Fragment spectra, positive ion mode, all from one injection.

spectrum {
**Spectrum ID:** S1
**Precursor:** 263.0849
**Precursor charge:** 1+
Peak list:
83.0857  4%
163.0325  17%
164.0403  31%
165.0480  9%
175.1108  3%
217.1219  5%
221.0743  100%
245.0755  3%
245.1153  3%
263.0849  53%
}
Composition C13H15N2O2S+; not identified further. Estimated probability 1.00. It comes off at 234 s.
Peaks:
- m/z 263.0849 precursor
- m/z 221.0743 C11H13N2OS+
- m/z 165.0480 C8H9N2S+
- m/z 164.0403 C8H8N2S+•
- m/z 163.0325 C8H7N2S+

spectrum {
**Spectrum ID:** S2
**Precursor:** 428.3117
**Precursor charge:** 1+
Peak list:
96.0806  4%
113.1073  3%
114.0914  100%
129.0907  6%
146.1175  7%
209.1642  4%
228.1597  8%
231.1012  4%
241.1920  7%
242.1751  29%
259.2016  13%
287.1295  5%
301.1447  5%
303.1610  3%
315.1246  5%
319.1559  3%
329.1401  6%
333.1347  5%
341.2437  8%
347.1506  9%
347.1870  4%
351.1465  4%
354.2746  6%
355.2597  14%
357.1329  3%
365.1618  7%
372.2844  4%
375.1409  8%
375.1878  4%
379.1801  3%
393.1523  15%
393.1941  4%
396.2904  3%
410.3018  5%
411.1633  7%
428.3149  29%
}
Ion C22H42N3O5+, likely [M+H]+ of C22H41N3O5; structure open. Estimated probability 0.97. It comes off at 238 s.
Peaks:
- m/z 428.3149 precursor
- m/z 410.3018 C22H40N3O4+
- m/z 355.2597 C19H35N2O4+
- m/z 354.2746 C19H36N3O3+
- m/z 341.2437 C18H33N2O4+
- m/z 259.2016 C13H27N2O3+
- m/z 242.1751 C13H24NO3+
- m/z 241.1920 C13H25N2O2+
- m/z 231.1012 C14H15O3+
- m/z 228.1597 C12H22NO3+
- m/z 146.1175 C7H16NO2+
- m/z 129.0907 C7H13O2+
- m/z 114.0914 C6H12NO+
Possible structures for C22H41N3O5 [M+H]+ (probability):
- 17% CCC(=O)NCCCCCC(=O)NCCCCCC(=O)NCCCCCC(=O)OC (in silico)
- 83% something else

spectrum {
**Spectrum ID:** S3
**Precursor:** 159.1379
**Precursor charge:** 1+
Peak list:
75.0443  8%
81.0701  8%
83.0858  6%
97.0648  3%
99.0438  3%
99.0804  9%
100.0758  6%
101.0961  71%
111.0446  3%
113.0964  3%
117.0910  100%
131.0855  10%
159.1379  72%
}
Ion C9H19O2+, likely [M+H]+ of C9H18O2; structure open. Likely class: Organooxygen compounds. Estimated probability 0.97. It comes off at 241 s.
Peaks:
- m/z 159.1379 precursor
- m/z 117.0910 C6H13O2+
- m/z 101.0961 C6H13O+
- m/z 99.0804 C6H11O+
- m/z 83.0858 C6H11+
- m/z 81.0701 C6H9+
- m/z 75.0443 C3H7O2+
Possible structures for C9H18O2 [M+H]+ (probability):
- 42% Propyl hexanoate, CCCCCC(=O)OCCC
- 3% Isopropyl hexanoate, CCCCCC(=O)OC(C)C
- 55% something else

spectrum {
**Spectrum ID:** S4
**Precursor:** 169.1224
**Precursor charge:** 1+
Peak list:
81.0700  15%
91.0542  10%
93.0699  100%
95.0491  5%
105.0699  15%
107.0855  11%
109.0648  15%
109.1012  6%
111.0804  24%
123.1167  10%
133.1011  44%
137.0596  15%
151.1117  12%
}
Ion C10H17O2+, likely [M+H]+ of C10H16O2; structure open. Estimated probability 0.85. It comes off at 257 s.
Peaks:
- m/z 151.1117 C10H15O+
- m/z 133.1011 C10H13+
- m/z 123.1167 C9H15+
- m/z 111.0804 C7H11O+
- m/z 109.1012 C8H13+
- m/z 109.0648 C7H9O+
- m/z 107.0855 C8H11+
- m/z 105.0699 C8H9+
- m/z 95.0491 C6H7O+
- m/z 93.0699 C7H9+
- m/z 91.0542 C7H7+
- m/z 81.0700 C6H9+

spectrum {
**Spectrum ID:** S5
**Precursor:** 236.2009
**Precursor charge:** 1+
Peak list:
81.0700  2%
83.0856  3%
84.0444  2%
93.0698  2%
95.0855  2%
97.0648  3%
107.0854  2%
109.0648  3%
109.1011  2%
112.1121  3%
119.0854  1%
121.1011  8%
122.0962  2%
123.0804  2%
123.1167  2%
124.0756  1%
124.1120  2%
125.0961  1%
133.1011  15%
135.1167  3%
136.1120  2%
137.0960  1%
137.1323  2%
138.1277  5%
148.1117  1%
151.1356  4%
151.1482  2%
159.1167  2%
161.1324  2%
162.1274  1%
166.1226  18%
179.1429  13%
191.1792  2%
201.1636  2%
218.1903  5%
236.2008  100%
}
Composition C15H26NO+; not identified further. Estimated probability 0.98. It comes off at 265 s.
Peaks:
- m/z 236.2008 precursor
- m/z 218.1903 C15H24N+
- m/z 201.1636 C15H21+
- m/z 191.1792 C14H23+
- m/z 179.1429 C12H19O+
- m/z 166.1226 C10H16NO+
- m/z 162.1274 C11H16N+
- m/z 161.1324 C12H17+
- m/z 159.1167 C12H15+
- m/z 151.1482 C11H19+
- m/z 148.1117 C10H14N+
- m/z 138.1277 C9H16N+
- m/z 137.1323 C10H17+
- m/z 137.0960 C9H13O+
- m/z 136.1120 C9H14N+
- m/z 135.1167 C10H15+
- m/z 133.1011 C10H13+
- m/z 125.0961 C8H13O+
- m/z 124.1120 C8H14N+
- m/z 124.0756 C7H10NO+
- m/z 123.1167 C9H15+
- m/z 123.0804 C8H11O+
- m/z 122.0962 C8H12N+
- m/z 121.1011 C9H13+
- m/z 119.0854 C9H11+
- m/z 112.1121 C7H14N+
- m/z 109.1011 C8H13+
- m/z 109.0648 C7H9O+
- m/z 107.0854 C8H11+
- m/z 97.0648 C6H9O+
- m/z 95.0855 C7H11+
- m/z 93.0698 C7H9+
- m/z 84.0444 C4H6NO+
- m/z 83.0856 C6H11+
- m/z 81.0700 C6H9+

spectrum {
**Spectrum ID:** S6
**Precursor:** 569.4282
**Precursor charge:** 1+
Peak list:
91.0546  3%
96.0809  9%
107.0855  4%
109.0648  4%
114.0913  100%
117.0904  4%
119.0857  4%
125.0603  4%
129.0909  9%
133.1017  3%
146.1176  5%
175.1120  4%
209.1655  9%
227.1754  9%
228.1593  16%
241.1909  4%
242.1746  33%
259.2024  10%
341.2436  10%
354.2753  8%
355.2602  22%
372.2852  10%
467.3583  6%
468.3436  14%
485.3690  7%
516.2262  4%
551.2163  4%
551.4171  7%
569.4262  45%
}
Ion C30H57N4O6+, likely [M+H]+ of C30H56N4O6; structure open. Likely class: Fatty Acyls. Estimated probability 0.97. It comes off at 271 s.
Peaks:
- m/z 569.4262 precursor
- m/z 551.4171 C30H55N4O5+
- m/z 485.3690 C25H49N4O5+
- m/z 468.3436 C25H46N3O5+
- m/z 467.3583 C25H47N4O4+
- m/z 372.2852 C19H38N3O4+
- m/z 355.2602 C19H35N2O4+
- m/z 354.2753 C19H36N3O3+
- m/z 341.2436 C18H33N2O4+
- m/z 259.2024 C13H27N2O3+
- m/z 242.1746 C13H24NO3+
- m/z 241.1909 C13H25N2O2+
- m/z 228.1593 C12H22NO3+
- m/z 227.1754 C12H23N2O2+
- m/z 209.1655 C12H21N2O+
- m/z 146.1176 C7H16NO2+
- m/z 129.0909 C7H13O2+
- m/z 114.0913 C6H12NO+
- m/z 96.0809 C6H10N+
Possible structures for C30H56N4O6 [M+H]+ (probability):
- 14% CCCCC(=O)NCCCCCC(=O)NCCCCCC(=O)NCCCCCC(=O)NCCCCCC(=O)OC (in silico)
- 86% something else

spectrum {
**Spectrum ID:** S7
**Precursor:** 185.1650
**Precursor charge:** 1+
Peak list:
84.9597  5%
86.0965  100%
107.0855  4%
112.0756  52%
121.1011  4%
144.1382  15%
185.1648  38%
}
Composition C10H21N2O+; not identified further. Estimated probability 1.00. It comes off at 277 s.
Peaks:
- m/z 185.1648 precursor
- m/z 144.1382 C8H18NO+
- m/z 112.0756 C6H10NO+
- m/z 86.0965 C5H12N+

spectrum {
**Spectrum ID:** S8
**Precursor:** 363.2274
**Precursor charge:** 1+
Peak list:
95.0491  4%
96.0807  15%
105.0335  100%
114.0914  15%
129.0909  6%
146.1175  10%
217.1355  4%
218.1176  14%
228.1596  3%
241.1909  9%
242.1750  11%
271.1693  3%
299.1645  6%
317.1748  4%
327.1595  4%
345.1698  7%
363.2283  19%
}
Ion C20H31N2O4+, likely [M+H]+ of C20H30N2O4; structure open. Likely class: Benzene and substituted derivatives. Estimated probability 0.99. It comes off at 279 s.
Peaks:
- m/z 363.2283 precursor
- m/z 317.1748 C19H25O4+
- m/z 299.1645 C19H23O3+
- m/z 242.1750 C13H24NO3+
- m/z 241.1909 C13H25N2O2+
- m/z 218.1176 C13H16NO2+
- m/z 146.1175 C7H16NO2+
- m/z 129.0909 C7H13O2+
- m/z 114.0914 C6H12NO+
- m/z 105.0335 C7H5O+
- m/z 96.0807 C6H10N+
- m/z 95.0491 C6H7O+
Possible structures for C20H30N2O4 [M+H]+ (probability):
- 10% COC(=O)CCCCCNC(=O)CCCCCNC(=O)c1ccccc1 (in silico)
- 90% something else

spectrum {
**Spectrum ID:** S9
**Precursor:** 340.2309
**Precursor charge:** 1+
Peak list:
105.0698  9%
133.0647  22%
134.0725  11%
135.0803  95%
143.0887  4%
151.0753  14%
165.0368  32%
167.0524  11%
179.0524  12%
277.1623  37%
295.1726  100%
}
Composition C19H34NO2S+; not identified further. Estimated probability 0.91. It comes off at 282 s.
Peaks:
- m/z 295.1726 C17H27O2S+
- m/z 277.1623 C17H25OS+
- m/z 179.0524 C10H11OS+
- m/z 167.0524 C9H11OS+
- m/z 165.0368 C9H9OS+
- m/z 151.0753 C9H11O2+
- m/z 135.0803 C9H11O+
- m/z 134.0725 C9H10O+•
- m/z 133.0647 C9H9O+
- m/z 105.0698 C8H9+

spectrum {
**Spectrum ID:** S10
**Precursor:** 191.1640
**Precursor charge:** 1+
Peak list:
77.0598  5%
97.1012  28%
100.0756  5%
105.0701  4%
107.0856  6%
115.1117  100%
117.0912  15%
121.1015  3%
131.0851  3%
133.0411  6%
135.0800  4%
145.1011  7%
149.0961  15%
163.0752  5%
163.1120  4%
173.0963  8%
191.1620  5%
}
Ion C10H23O3+, likely [M+H]+ of C10H22O3; structure open. Likely class: Organooxygen compounds. Estimated probability 0.96. It comes off at 283 s.
Peaks:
- m/z 191.1620 precursor
- m/z 117.0912 C6H13O2+
- m/z 115.1117 C7H15O+
- m/z 107.0856 C8H11+
- m/z 97.1012 C7H13+
- m/z 77.0598 C3H9O2+
Possible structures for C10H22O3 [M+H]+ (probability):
- 22% 1-(1-butoxypropan-2-yloxy)propan-2-ol, CCCCOCC(C)OCC(C)O
- 78% something else

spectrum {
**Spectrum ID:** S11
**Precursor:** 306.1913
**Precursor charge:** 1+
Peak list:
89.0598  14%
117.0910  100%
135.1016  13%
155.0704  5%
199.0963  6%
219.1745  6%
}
Ion C14H28NO6+, likely [M+NH4]+ of C14H24O6; structure open. Likely class: Carboxylic acids and derivatives. Estimated probability 0.97. It comes off at 286 s.
Peaks:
- m/z 155.0704 C8H11O3+
- m/z 135.1016 C6H15O3+
- m/z 117.0910 C6H13O2+
- m/z 89.0598 C4H9O2+
Possible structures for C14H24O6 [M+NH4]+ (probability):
- 13% CCOCCOCCOC(=O)C1CCCCC1C(=O)O (in silico)
- 7% O=C(O)C1CCCCC1C(=O)OCCC(CO)CCO
- 80% something else

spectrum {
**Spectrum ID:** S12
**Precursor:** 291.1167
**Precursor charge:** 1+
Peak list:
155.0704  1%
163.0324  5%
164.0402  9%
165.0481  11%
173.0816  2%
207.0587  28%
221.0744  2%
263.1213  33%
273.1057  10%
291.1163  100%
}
Ion C15H19N2O2S+, likely [M+H]+ of C15H18N2O2S; structure open. Estimated probability 0.97. It comes off at 295 s.
Peaks:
- m/z 291.1163 precursor
- m/z 273.1057 C15H17N2OS+
- m/z 263.1213 C14H19N2OS+
- m/z 221.0744 C11H13N2OS+
- m/z 207.0587 C10H11N2OS+
- m/z 165.0481 C8H9N2S+
- m/z 164.0402 C8H8N2S+•
- m/z 163.0324 C8H7N2S+

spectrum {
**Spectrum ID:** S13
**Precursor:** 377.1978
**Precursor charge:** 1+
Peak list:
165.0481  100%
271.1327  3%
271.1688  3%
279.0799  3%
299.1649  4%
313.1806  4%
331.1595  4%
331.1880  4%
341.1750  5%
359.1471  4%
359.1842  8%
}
Not annotated. It comes off at 302 s.

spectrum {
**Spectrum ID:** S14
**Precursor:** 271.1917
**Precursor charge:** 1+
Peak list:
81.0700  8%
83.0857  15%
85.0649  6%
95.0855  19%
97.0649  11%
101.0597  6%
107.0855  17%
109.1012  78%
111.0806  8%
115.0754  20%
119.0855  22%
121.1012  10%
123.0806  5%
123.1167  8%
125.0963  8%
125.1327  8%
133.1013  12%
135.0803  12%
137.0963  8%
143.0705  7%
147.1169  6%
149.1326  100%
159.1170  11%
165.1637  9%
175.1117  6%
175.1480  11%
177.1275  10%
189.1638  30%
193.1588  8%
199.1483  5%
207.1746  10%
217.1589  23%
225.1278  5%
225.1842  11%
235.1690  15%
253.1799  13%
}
Ion C15H27O4+, likely [M+H]+ of C15H26O4; structure open. Estimated probability 0.92. It comes off at 302 s.
Peaks:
- m/z 253.1799 C15H25O3+
- m/z 235.1690 C15H23O2+
- m/z 225.1842 C14H25O2+
- m/z 217.1589 C15H21O+
- m/z 207.1746 C14H23O+
- m/z 199.1483 C15H19+
- m/z 193.1588 C13H21O+
- m/z 189.1638 C14H21+
- m/z 177.1275 C12H17O+
- m/z 175.1480 C13H19+
- m/z 175.1117 C12H15O+
- m/z 165.1637 C12H21+
- m/z 159.1170 C12H15+
- m/z 149.1326 C11H17+
- m/z 147.1169 C11H15+
- m/z 143.0705 C7H11O3+
- m/z 137.0963 C9H13O+
- m/z 135.0803 C9H11O+
- m/z 133.1013 C10H13+
- m/z 125.1327 C9H17+
- m/z 125.0963 C8H13O+
- m/z 123.1167 C9H15+
- m/z 123.0806 C8H11O+
- m/z 121.1012 C9H13+
- m/z 119.0855 C9H11+
- m/z 115.0754 C6H11O2+
- m/z 111.0806 C7H11O+
- m/z 109.1012 C8H13+
- m/z 107.0855 C8H11+
- m/z 101.0597 C5H9O2+
- m/z 97.0649 C6H9O+
- m/z 95.0855 C7H11+
- m/z 85.0649 C5H9O+
- m/z 83.0857 C6H11+
- m/z 81.0700 C6H9+

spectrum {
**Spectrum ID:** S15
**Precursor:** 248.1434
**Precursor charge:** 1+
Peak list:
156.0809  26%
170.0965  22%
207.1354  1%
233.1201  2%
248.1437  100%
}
Ion C18H18N+, likely [M+H]+ of C18H17N; structure open. Estimated probability 0.90. It comes off at 306 s.
Peaks:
- m/z 248.1437 precursor
- m/z 170.0965 C12H12N+
- m/z 156.0809 C11H10N+

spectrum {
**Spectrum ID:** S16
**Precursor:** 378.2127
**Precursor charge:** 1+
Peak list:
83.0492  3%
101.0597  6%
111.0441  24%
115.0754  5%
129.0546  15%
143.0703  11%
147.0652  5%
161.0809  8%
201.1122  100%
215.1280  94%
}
Ion C17H32NO8+, likely [M+NH4]+ of C17H28O8; structure open. Likely class: Carboxylic acids and derivatives. Estimated probability 0.98. It comes off at 310 s.
Peaks:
- m/z 215.1280 C11H19O4+
- m/z 201.1122 C10H17O4+
- m/z 161.0809 C7H13O4+
- m/z 147.0652 C6H11O4+
- m/z 143.0703 C7H11O3+
- m/z 129.0546 C6H9O3+
- m/z 115.0754 C6H11O2+
- m/z 111.0441 C6H7O2+
- m/z 101.0597 C5H9O2+
Possible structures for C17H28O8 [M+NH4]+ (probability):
- 7% COC(=O)CCCCC(=O)OCCCCOC(=O)CCCCC(=O)O (in silico)
- 4% O=C(O)CCCCCC(=O)OCCCCOC(=O)CCCCC(=O)O (in silico)
- 89% something else

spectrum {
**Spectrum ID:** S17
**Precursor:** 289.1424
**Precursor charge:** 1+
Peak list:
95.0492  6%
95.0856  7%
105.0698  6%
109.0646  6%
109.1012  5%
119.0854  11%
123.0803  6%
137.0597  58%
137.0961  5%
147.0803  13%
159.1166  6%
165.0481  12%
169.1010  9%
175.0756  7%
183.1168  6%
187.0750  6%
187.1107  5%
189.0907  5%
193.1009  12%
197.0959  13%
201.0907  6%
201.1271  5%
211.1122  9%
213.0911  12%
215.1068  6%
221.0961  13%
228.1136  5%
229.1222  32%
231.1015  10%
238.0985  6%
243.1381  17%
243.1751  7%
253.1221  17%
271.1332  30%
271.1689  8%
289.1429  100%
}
Tentative composition C17H21O4+. Estimated probability 0.81. It comes off at 315 s.
Peaks:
- m/z 289.1429 precursor
- m/z 271.1332 C17H19O3+
- m/z 253.1221 C17H17O2+
- m/z 243.1381 C16H19O2+
- m/z 231.1015 C14H15O3+
- m/z 229.1222 C15H17O2+
- m/z 221.0961 C16H13O+
- m/z 215.1068 C14H15O2+
- m/z 213.0911 C14H13O2+
- m/z 211.1122 C15H15O+
- m/z 201.1271 C14H17O+
- m/z 201.0907 C13H13O2+
- m/z 197.0959 C14H13O+
- m/z 193.1009 C15H13+
- m/z 189.0907 C12H13O2+
- m/z 187.0750 C12H11O2+
- m/z 183.1168 C14H15+
- m/z 175.0756 C11H11O2+
- m/z 169.1010 C13H13+
- m/z 159.1166 C12H15+
- m/z 147.0803 C10H11O+
- m/z 137.0961 C9H13O+
- m/z 137.0597 C8H9O2+
- m/z 123.0803 C8H11O+
- m/z 119.0854 C9H11+
- m/z 109.1012 C8H13+
- m/z 109.0646 C7H9O+
- m/z 105.0698 C8H9+
- m/z 95.0856 C7H11+
- m/z 95.0492 C6H7O+

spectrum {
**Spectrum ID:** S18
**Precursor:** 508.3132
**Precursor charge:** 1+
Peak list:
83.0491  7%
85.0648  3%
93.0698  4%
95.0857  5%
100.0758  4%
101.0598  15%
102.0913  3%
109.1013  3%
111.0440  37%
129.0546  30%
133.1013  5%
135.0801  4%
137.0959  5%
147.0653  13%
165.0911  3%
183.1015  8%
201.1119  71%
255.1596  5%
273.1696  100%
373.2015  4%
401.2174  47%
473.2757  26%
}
Ion C24H46NO10+, likely [M+NH4]+ of C24H42O10; structure open. Estimated probability 0.98. It comes off at 320 s.
Peaks:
- m/z 473.2757 C24H41O9+
- m/z 273.1696 C14H25O5+
- m/z 255.1596 C14H23O4+
- m/z 201.1119 C10H17O4+
- m/z 183.1015 C10H15O3+
- m/z 147.0653 C6H11O4+
- m/z 137.0959 C9H13O+
- m/z 133.1013 C10H13+
- m/z 129.0546 C6H9O3+
- m/z 111.0440 C6H7O2+
- m/z 101.0598 C5H9O2+
- m/z 95.0857 C7H11+
- m/z 83.0491 C5H7O+
Possible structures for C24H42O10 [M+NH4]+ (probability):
- 40% O=C(CCCCC(=O)OCCCCOC(=O)CCCCC(=O)OCCCCO)OCCCCO
- 60% something else

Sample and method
Source given for the study: environmental samples
Acquired on: Q Exactive
Run details: material: dissolved organic matter from seawater (PPL extract); extract: solid phase extraction (PPL), methanol; method: C18 reverse phase, Q Exactive, positive ESI
Project: Lab ETNP 2017 and 2018
